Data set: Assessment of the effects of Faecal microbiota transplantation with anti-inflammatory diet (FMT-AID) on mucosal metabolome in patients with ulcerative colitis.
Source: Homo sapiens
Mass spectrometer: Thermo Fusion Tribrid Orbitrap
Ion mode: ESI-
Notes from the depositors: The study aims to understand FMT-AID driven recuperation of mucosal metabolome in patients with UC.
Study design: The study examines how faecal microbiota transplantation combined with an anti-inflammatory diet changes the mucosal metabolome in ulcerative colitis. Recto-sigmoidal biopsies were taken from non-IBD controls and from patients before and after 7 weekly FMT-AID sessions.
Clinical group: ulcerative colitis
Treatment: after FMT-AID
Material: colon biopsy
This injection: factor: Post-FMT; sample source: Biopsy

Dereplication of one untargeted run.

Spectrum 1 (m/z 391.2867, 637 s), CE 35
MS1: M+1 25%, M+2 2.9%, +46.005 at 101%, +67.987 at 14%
152.995 : 87 | 255.232 : 651 = C16H31O2- (loss of C8H8O2) | 327.268 : 190 = C23H35O- (loss of CH2O2 + H2O) | 329.284 : 87 = C23H37O- (loss of CH2O3) | 343.263 : 178 = C23H35O2- (loss of CH4O2) | 345.279 : 579 = C23H37O2- (loss of CH2O2) | 347.294 : 206 = C23H39O2- (loss of CO2) | 355.263 : 131 = C24H35O2- (loss of 2 H2O) | 365.305 : 77 | 391.284 : 10000 = C24H39O4- precursor
Annotation: The ion is C24H39O4-. Class: Steroids and steroid derivatives. Confidence 0.99.

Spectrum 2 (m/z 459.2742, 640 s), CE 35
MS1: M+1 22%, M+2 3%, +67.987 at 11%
51.030 : 217 | 255.232 : 394 | 327.268 : 211 | 345.279 : 526 = C23H37O2- (loss of C2H3NaO4) | 347.294 : 257 | 391.284 : 10000 = C24H39O4- (loss of CHNaO2) | 459.271 : 8521 = C25H40NaO6- precursor
Annotation: The ion is C25H40NaO6-. This ion alone may not settle the call. Confidence 0.96.

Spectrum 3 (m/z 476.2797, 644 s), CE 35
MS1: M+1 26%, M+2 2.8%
214.048 : 244 | 279.232 : 10000 = C18H31O2- (loss of C5H12NO5P) | 476.277 : 1536 = C23H43NO7P- precursor
Annotation: Ion C23H43NO7P-, likely [M-H]- of C23H44NO7P; structure open. Class: Glycerophospholipids. Confidence 1.00.

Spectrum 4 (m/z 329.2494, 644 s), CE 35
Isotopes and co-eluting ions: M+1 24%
102.933 : 618 | 146.923 : 335 | 163.076 : 153 | 163.148 : 185 | 177.164 : 165 | 231.211 : 1215 = C17H27- (loss of C5H6O2) | 251.201 : 243 = C16H27O2- (loss of C6H6) | 283.263 : 106 | 285.258 : 4829 = C21H33- (loss of CO2) | 311.236 : 151 | 329.247 : 10000 = C22H33O2- precursor
Annotation: The ion is C22H33O2-. Class: Fatty Acyls. Confidence 1.00.

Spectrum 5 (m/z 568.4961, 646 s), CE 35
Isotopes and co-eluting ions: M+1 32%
58.054 : 200 | 78.959 : 237 | 140.011 : 270 | 205.195 : 231 | 214.048 : 582 | 223.206 : 594 = C15H27O- | 237.221 : 565 = C16H29O- | 249.221 : 341 | 254.248 : 530 = C16H32NO- | 255.232 : 256 | 259.242 : 822 = C19H31- | 280.263 : 1958 = C18H34NO- | 296.258 : 239 | 303.232 : 10000 = C20H31O2- | 474.466 : 254 | 490.462 : 214 | 492.477 : 322 | 500.276 : 6323 | 522.487 : 6538 = C33H64NO3- (loss of CH2O2)
Annotation: Ion C34H66NO5-, likely [M+HCOO]- of C33H65NO3; structure open. Class: Sphingolipids. Confidence 0.99.

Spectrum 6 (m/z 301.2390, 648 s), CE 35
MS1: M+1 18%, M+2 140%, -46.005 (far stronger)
255.232 : 10000 = C16H31O2- (loss of CH2O2)
Annotation: The ion is C17H33O4-. Class: Fatty Acyls. Confidence 1.00.

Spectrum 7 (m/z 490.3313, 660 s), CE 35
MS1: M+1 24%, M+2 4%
78.959 : 3455 = O3P- | 122.000 : 162 = C2H5NO3P- | 140.011 : 2020 = C2H7NO4P- | 152.995 : 315 = C3H6O5P- | 196.037 : 2800 = C5H11NO5P- | 293.247 : 2043 = C19H33O2- (loss of C6H16NO4P) | 293.284 : 1588 = C20H37O- (loss of C5H12NO5P) | 429.277 : 312 = C23H42O5P- (loss of C2H7NO) | 490.328 : 10000 = C25H49NO6P- precursor
Annotation: The ion is C25H49NO6P-. Class: Glycerophospholipids. Confidence 0.99.

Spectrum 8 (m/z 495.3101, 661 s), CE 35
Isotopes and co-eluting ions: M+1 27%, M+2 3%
64.023 : 623 | 78.958 : 2825 = O3P- | 119.834 : 731 | 152.995 : 2896 = C3H6O5P- | 167.010 : 1002 = C4H8O5P- | 167.170 : 737 | 304.964 : 762 | 371.424 : 790 | 386.175 : 725 | 419.292 : 10000 = C22H44O5P- (loss of C2H4O3) | 449.301 : 3535 = C23H46O6P- (loss of CH2O2) | 495.307 : 5513 = C24H48O8P- precursor
Annotation: Best ion formula, uncertain: C24H48O8P-. Confidence 0.61.

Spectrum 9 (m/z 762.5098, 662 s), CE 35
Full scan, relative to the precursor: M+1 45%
78.959 : 992 = O3P- | 100.933 : 579 | 130.943 : 471 | 140.011 : 1021 = C2H7NO4P- | 196.037 : 707 = C5H11NO5P- | 198.931 : 215 | 229.196 : 504 = C17H25- | 253.216 : 2551 = C16H29O2- | 255.232 : 10000 = C16H31O2- | 279.231 : 732 = C18H31O2- | 283.242 : 3171 = C21H31- | 303.232 : 1080 = C20H31O2- | 327.232 : 5811 = C22H31O2- | 329.247 : 380 | 452.276 : 992 = C21H43NO7P- | 702.548 : 1317 | 762.505 : 5664 = C43H73NO8P- precursor
Annotation: PE 16:0_22:6, C43H74NO8P, [M-H]-; phosphatidylethanolamine by its class-specific fragments.

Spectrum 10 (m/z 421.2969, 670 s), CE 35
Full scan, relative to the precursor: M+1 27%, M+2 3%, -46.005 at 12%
375.289 : 10000 = C24H39O3- (loss of CH2O2)
Annotation: The ion is C25H41O5-. Confidence 1.00.

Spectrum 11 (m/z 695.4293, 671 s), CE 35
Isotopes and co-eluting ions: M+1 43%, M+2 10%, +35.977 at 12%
205.159 : 717 = C14H21O- | 233.190 : 564 = C16H25O- | 277.180 : 10000 = C17H25O3- | 417.238 : 2417 = C23H33N2O5- | 695.426 : 3276 = C40H59N2O8- precursor
Annotation: The ion is C40H59N2O8-. Class: Carboxylic acids and derivatives. Confidence 1.00.

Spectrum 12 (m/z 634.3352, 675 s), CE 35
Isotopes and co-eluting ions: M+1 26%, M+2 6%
112.985 : 10000 = C2H2NaO4- | 281.247 : 414 = C18H33O2- | 506.324 : 249
Annotation: The ion is C28H54NNaO11P-. This ion alone may not settle the call. Confidence 0.95.

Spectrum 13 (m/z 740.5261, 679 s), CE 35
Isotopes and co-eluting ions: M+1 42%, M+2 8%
78.959 : 305 | 140.011 : 403 = C2H7NO4P- | 196.037 : 263 | 255.232 : 370 | 279.232 : 10000 = C18H31O2- | 281.247 : 5371 = C18H33O2- | 305.249 : 229 | 478.292 : 285 | 740.521 : 3276 = C41H75NO8P- precursor
Annotation: Level 3: PE 18:1_18:2 | C41H76NO8P | [M-H]-. Chain lengths come from the fragments; sn-positions and double-bond positions are open.

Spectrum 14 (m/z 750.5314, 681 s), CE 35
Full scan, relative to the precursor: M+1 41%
78.958 : 343 | 168.042 : 403 = C4H11NO4P- | 224.068 : 207 | 227.201 : 10000 = C14H27O2- | 255.232 : 9805 = C16H31O2- | 303.232 : 257 | 304.235 : 258 | 690.505 : 7749 = C37H73NO8P- (loss of C2H4O2) | 750.532 : 484 = C39H77NO10P- precursor
Annotation: [M+HCOO]- of PC 14:0_16:0, C38H76NO8P (rule-based lipid annotation).

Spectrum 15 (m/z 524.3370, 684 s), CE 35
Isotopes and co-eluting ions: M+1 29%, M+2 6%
78.959 : 3132 = O3P- | 96.969 : 234 | 152.995 : 10000 = C3H6O5P- | 168.042 : 779 = C4H11NO4P- | 171.006 : 309 | 224.068 : 1600 = C7H15NO5P- | 239.237 : 1164 = C16H31O- | 283.263 : 267 | 375.229 : 242 | 437.266 : 4265 = C21H42O7P- (loss of C4H9NO) | 464.313 : 8716 = C23H47NO6P- (loss of C2H4O2)
Annotation: The ion is C25H51NO8P-. Class: Glycerophospholipids. Confidence 0.99.

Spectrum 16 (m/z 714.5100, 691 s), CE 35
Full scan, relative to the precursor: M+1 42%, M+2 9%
78.959 : 227 | 140.011 : 377 | 196.037 : 252 | 255.232 : 3875 = C16H31O2- | 279.232 : 10000 = C18H31O2- | 452.277 : 301 | 714.506 : 3071 = C39H73NO8P- precursor
Annotation: [M-H]- of PE 16:0_18:2, C39H74NO8P (rule-based lipid annotation). Chain lengths come from the fragments; sn-positions and double-bond positions are open.

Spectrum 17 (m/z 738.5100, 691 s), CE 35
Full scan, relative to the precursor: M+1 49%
78.958 : 492 = O3P- | 140.011 : 673 = C2H7NO4P- | 196.037 : 569 = C5H11NO5P- | 205.195 : 210 | 255.232 : 7515 = C16H31O2- | 259.242 : 930 = C19H31- | 279.231 : 219 | 303.232 : 10000 = C20H31O2- | 452.276 : 705 = C21H43NO7P- | 738.505 : 4778 = C41H73NO8P- precursor
Annotation: Level 3: PE 16:0_20:4 | C41H74NO8P | [M-H]-.

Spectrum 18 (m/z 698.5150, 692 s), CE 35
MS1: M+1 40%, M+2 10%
78.959 : 279 | 140.011 : 222 | 196.037 : 202 | 253.216 : 334 | 279.232 : 10000 = C18H31O2- | 418.271 : 249 | 436.282 : 582 = C21H43NO6P- | 698.511 : 3110 = C39H73NO7P- precursor
Annotation: Ion C39H73NO7P-, likely [M-H]- of C39H74NO7P; structure open. Class: Glycerophospholipids. Confidence 1.00.

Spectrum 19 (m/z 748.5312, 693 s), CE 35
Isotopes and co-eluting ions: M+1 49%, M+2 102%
78.959 : 5127 = O3P- | 140.011 : 926 = C2H7NO4P- | 168.042 : 2646 = C4H11NO4P- | 196.037 : 1065 = C5H11NO5P- | 227.201 : 311 | 239.237 : 412 = C16H31O- | 253.216 : 417 = C16H29O2- | 259.242 : 928 = C19H31- | 265.252 : 306 | 285.258 : 799 = C21H33- | 303.232 : 10000 = C20H31O2- | 311.167 : 800 | 327.231 : 318 | 328.235 : 349 | 329.247 : 7388 = C22H33O2- | 418.271 : 544 = C21H41NO5P- | 436.282 : 1354 = C21H43NO6P- | 444.286 : 549 = C23H43NO5P- | 462.297 : 1473 = C23H45NO6P- | 687.542 : 435 | 688.546 : 6968 | 748.525 : 9512 = C43H75NO7P- precursor
Annotation: [M-H]- of PE O-38:6, C43H76NO7P. Confidence 0.97.
